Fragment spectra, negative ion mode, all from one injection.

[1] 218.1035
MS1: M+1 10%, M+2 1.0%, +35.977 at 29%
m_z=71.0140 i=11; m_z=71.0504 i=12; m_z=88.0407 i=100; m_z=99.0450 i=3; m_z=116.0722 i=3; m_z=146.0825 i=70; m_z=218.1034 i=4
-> [M-H]- of pantothenic acid (C9H17NO5); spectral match. CC(C)(CO)C(O)C(=O)NCCC(=O)O Stereochemistry is not determined. Compound class: Organooxygen compounds. RT 7.8 min. CE 40.

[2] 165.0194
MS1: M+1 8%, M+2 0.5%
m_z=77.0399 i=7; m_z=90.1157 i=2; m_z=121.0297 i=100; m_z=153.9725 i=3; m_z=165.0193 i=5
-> Likely formula C8H6O4 ([M-H]-, ion C8H5O4-). Confidence 0.99. RT 8.0 min. CE 40.
Candidates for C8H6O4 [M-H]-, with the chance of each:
Terephthalic acid, O=C(O)c1ccc(C(=O)O)cc1: 41%
none of these: 59%

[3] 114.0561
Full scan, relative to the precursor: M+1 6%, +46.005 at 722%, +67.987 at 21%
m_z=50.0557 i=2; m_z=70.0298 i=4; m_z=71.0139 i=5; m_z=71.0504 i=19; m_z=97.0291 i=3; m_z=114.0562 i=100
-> Likely formula C5H9NO2 ([M-H]-, ion C5H8NO2-). Confidence 0.97. RT 8.1 min. CE 40.

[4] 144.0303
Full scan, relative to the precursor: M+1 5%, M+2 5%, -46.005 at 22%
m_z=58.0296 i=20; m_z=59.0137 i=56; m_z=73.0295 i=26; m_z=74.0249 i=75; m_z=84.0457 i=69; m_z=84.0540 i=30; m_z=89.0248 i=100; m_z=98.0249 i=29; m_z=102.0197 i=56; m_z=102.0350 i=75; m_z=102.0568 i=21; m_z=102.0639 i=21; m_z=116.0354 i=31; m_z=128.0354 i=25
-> Composition C5H6NO4-; not identified further. Confidence 0.98. RT 8.2 min. CE 40.

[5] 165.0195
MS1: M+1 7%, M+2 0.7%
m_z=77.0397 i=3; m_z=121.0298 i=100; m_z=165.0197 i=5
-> Likely formula C8H6O4 ([M-H]-, ion C8H5O4-). Confidence 0.99. RT 8.6 min. CE 40.
Candidates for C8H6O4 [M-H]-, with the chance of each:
Terephthalic acid, O=C(O)c1ccc(C(=O)O)cc1: 41%
none of these: 59%

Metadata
Organism or sample type: Mus musculus
Instrument: Thermo Q Exactive Plus Orbitrap
Treatment: untreated
Material: bone marrow-derived macrophages
Genotype: ApoE knockout
Data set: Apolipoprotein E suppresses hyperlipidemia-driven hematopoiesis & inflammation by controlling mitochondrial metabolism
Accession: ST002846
